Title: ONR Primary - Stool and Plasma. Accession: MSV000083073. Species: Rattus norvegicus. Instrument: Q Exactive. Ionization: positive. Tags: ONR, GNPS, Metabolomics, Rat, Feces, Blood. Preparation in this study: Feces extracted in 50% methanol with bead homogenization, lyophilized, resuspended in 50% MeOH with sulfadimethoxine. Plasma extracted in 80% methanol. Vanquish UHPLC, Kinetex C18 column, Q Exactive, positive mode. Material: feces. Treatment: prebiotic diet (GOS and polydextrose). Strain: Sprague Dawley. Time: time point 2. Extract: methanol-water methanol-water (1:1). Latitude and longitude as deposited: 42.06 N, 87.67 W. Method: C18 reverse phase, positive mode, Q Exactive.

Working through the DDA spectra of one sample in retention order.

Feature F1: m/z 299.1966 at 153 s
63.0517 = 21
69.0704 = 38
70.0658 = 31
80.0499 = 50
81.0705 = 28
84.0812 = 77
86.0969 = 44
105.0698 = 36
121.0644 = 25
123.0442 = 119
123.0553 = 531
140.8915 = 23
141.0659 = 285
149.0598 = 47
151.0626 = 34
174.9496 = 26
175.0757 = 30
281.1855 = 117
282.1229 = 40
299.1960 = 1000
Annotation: Ion formula probably C15H27N2O4+.

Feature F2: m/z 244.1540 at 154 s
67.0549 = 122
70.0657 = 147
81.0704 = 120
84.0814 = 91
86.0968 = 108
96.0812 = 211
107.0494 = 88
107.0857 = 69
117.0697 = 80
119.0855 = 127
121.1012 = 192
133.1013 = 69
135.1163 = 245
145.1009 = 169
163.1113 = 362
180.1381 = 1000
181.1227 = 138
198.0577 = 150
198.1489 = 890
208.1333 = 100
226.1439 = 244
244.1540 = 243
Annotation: Peaks explained: 198.1489 C11H20NO2+, 180.1381 C11H18NO+, 163.1113 C11H15O+. The ion is C12H22NO4+. Class: Carboxylic acids and derivatives.

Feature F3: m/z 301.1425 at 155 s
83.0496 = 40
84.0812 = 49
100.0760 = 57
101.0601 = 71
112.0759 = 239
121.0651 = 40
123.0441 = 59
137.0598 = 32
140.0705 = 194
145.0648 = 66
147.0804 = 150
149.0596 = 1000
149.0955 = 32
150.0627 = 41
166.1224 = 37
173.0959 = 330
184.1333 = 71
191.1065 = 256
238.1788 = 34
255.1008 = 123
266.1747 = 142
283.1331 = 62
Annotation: The ion is C18H21O4+.

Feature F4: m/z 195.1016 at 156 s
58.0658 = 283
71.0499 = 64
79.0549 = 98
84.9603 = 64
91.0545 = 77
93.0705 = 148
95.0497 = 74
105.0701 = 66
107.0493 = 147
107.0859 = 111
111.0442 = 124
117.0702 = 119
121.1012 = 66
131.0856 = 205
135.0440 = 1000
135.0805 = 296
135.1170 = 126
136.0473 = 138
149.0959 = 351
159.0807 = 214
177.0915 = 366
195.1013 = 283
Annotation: The ion is C11H15O3+.

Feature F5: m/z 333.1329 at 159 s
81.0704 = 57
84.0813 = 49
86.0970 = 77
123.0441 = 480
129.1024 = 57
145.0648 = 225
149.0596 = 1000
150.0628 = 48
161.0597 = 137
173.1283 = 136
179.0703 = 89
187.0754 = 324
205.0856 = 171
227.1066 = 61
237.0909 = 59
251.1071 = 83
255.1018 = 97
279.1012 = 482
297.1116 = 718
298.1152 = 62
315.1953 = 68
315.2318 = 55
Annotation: The ion is C18H21O6+.

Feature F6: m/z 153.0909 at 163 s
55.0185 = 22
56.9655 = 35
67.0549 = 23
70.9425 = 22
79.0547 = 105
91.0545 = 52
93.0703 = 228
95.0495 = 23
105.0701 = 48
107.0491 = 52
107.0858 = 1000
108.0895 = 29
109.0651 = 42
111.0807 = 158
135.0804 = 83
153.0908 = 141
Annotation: The ion is C9H13O2+.

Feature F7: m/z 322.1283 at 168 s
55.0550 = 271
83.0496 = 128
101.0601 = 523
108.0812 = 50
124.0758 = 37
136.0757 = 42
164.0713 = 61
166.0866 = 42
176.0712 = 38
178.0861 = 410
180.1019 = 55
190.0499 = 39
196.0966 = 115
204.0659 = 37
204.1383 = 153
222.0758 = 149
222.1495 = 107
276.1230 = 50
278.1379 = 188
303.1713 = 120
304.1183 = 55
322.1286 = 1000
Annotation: Assigned ions: 222.0758 C11H12NO4+, 204.1383 C13H18NO+, 178.0861 C10H12NO2+, 101.0601 C5H9O2+, 83.0496 C5H7O+, 55.0550 C4H7+. The ion is C16H20NO6+.

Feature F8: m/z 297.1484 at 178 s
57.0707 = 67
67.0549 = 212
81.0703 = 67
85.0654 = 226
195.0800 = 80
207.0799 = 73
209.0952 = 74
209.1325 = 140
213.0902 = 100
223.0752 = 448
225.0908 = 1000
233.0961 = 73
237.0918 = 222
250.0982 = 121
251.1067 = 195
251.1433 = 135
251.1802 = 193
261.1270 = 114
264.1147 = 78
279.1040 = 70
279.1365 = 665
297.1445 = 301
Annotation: The ion is C19H21O3+.

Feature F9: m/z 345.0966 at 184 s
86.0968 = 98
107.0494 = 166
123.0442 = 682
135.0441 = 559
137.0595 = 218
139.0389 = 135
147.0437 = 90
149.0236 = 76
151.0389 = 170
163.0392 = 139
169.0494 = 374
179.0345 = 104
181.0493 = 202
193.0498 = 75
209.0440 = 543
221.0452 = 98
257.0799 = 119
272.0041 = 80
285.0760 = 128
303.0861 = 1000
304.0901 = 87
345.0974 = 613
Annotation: Fragments: 303.0861 C16H15O6+, 123.0442 C7H7O2+. The ion is C18H17O7+.

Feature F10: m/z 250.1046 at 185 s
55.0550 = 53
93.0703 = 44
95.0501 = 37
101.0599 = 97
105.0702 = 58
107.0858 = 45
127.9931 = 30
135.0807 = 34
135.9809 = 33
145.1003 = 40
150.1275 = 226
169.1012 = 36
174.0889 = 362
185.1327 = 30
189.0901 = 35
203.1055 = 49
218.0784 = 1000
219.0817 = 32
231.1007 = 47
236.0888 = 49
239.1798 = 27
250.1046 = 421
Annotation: Peaks explained: 218.0784 C10H13NNaO3+, 174.0889 C9H13NNaO+, 105.0702 C8H9+, 101.0599 C5H9O2+. Likely formula C11H17NO4 ([M+Na]+, ion C11H17NNaO4+).

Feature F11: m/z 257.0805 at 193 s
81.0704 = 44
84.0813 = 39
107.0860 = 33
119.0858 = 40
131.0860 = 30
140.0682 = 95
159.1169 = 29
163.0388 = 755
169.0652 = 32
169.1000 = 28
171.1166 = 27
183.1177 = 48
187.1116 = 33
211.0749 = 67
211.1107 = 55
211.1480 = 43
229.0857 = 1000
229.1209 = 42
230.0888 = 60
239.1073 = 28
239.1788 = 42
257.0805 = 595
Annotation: The ion is C15H13O4+.

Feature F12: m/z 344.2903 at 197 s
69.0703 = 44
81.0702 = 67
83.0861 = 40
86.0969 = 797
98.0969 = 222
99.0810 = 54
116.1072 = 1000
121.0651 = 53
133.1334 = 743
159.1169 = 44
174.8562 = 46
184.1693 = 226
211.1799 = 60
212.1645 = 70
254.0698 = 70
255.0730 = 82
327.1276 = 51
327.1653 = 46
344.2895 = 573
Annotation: Fragments: 133.1334 C6H17N2O+, 116.1072 C6H14NO+, 86.0969 C5H12N+. Likely formula C18H37N3O3 ([M+H]+, ion C18H38N3O3+). Class: Carboxylic acids and derivatives.

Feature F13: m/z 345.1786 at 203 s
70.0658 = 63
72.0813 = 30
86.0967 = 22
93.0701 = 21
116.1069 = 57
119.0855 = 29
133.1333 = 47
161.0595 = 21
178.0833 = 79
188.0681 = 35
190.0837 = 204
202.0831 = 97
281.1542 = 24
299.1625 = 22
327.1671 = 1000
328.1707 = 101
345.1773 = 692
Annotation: No confident match or formula.

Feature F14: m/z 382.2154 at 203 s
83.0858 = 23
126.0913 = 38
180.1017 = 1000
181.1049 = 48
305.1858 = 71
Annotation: Level 4: C19H31N3O3S | [M+H]+.

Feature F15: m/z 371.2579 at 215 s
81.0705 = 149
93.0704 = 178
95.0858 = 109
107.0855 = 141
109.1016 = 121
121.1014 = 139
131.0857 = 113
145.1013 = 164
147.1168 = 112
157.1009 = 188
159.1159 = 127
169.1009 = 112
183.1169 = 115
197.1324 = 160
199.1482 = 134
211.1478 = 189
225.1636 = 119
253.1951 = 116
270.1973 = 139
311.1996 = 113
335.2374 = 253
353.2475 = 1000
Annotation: Assigned ions: 353.2475 C24H33O2+, 335.2374 C24H31O+. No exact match. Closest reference: Deoxycholic acid, CC(CCC(=O)O)C1CCC2C3CCC4CC(O)CCC4(C)C3CC(O)C12C ([M+H-H2O]+ 375.2894), shifted by -4.0313 (-H4). 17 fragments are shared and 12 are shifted. That gives C24H35O3+. Treat the relationship as a lead only.

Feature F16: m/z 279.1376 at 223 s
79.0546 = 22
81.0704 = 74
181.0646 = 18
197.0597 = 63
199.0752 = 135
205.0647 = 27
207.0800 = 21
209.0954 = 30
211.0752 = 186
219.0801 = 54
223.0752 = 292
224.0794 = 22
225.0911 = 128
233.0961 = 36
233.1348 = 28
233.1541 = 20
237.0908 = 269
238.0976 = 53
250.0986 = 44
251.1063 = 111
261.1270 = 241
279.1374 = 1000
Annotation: Peaks explained: 237.0908 C16H13O2+, 223.0752 C15H11O2+. The ion is C19H19O2+.
Structure candidates for C19H18O2 [M+H]+, most likely first: Oc1ccc2cc1-c1cc(ccc1O)CCC=CC=CC2, p=10%; not listed, p=90%

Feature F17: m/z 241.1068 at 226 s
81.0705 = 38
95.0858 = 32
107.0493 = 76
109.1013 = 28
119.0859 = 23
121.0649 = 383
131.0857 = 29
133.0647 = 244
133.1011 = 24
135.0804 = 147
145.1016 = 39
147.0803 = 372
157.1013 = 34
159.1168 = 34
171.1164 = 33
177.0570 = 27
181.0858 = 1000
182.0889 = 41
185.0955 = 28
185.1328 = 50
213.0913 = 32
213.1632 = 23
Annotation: Likely formula C12H16O5 ([M+H]+, ion C12H17O5+).

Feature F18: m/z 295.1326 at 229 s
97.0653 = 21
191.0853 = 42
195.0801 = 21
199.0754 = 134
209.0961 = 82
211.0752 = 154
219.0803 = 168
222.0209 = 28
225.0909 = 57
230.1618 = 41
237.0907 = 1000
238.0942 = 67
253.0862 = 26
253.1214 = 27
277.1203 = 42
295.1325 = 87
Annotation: The ion is C19H19O3+.

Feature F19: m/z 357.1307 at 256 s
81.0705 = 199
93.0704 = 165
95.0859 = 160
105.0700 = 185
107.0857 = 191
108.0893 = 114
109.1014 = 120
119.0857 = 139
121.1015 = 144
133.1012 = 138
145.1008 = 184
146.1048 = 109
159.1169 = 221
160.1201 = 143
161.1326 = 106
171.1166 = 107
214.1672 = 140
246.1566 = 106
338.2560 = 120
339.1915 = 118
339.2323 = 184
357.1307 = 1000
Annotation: The ion is C18H22NaO6+. Another ion of the same compound would help confirm this.

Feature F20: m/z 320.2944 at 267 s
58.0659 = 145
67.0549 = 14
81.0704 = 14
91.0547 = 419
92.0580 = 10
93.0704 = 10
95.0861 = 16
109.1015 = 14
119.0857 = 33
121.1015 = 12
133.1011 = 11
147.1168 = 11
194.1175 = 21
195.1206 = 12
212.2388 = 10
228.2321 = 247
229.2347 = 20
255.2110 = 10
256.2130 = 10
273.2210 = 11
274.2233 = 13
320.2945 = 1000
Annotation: Likely formula C21H38NO ([M]+, ion C21H38NO+). Class: Benzene and substituted derivatives.
Structure candidates for C21H38NO [M]+, most likely first: benzyl-(12-hydroxydodecyl)-dimethylazanium, C[N+](C)(CCCCCCCCCCCCO)Cc1ccccc1, p=49%; benzyl-(11-hydroxydodecyl)-dimethylazanium, CC(O)CCCCCCCCCC[N+](C)(C)Cc1ccccc1, p=8%; benzyl-(2-hydroxydodecyl)-dimethylazanium, CCCCCCCCCCC(O)C[N+](C)(C)Cc1ccccc1, p=5%; not listed, p=38%

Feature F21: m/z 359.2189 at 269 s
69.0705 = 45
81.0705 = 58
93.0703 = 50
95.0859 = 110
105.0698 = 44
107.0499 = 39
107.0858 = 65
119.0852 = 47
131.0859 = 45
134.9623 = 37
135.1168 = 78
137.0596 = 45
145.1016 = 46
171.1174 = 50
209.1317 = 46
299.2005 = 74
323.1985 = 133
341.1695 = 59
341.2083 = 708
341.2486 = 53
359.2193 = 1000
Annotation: Fragment formulas: 341.2083 C20H30NaO3+, 135.1168 C10H15+, 95.0859 C7H11+. Likely formula C20H32O4 ([M+Na]+, ion C20H32NaO4+).
Structure candidates for C20H32O4 [M+Na]+, most likely first: PGB1, CCCCCC(O)C=CC1=C(CCCCCCC(=O)O)C(=O)CC1, p=31%; CC(C)=CCCC(=CCCC(C)=CCCC(=CCO)CO)C(=O)O, p=7%; CC(C)C1CC2C3(C)CC4(O)OC(C5C(C)CCC53O)C2(O)C14C, p=4%; not listed, p=58%

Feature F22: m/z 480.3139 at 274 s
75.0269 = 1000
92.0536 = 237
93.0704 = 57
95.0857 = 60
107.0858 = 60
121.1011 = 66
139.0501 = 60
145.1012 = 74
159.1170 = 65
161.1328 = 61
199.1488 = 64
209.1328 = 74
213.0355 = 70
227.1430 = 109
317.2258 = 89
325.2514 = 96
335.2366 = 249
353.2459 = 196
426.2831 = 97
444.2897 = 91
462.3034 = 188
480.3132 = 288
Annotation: Fragment formulas: 462.3034 C27H44NO3S+, 335.2366 C24H31O+, 317.2258 C24H29+, 227.1430 C16H19O+, 92.0536 C3H10NS+, 75.0269 C3H7S+. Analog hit: a known compound | CSCCNC1CCC2(C)C(C1)CC(O)C1C2CC(O)C2(C)C(C(C)CCC(=O)O)CCC12 | [M+H]+ | delta -2.0157 | -H2. (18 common, 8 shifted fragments) Formula C27H45NO4S, [M+H]+. The scaffold is a hypothesis.

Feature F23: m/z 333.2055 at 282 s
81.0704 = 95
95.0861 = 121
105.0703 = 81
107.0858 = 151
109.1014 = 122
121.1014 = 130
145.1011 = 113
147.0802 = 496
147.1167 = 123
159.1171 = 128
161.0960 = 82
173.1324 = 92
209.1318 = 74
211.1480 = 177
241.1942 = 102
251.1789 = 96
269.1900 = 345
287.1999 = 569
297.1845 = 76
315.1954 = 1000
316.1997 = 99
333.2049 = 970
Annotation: Level 3: related to the [M+H-H2O]+ ion of 12,15-dihydroxy-7-methyl-8-oxabicyclo[11.3.0]hexadeca-2,10-dien-9-one, CC1CCCC=CC2CC(O)CC2C(O)C=CC(=O)O1, with +C4H6O (+70.0419 Da). (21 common, 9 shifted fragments) That gives C20H29O4+. The scaffold is a hypothesis.

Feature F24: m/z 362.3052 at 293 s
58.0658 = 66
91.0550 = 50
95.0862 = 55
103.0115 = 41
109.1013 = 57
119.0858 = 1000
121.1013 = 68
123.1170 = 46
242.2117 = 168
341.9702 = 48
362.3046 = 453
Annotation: The ion is C23H40NO2+.

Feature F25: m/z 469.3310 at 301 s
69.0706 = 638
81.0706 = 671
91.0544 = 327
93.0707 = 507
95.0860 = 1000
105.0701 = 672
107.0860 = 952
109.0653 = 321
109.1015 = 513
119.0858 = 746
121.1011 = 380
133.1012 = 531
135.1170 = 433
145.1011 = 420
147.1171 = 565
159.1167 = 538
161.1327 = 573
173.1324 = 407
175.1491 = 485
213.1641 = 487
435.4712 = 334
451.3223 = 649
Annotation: Likely formula C30H44O4 ([M+H]+, ion C30H45O4+). Class: Prenol lipids.
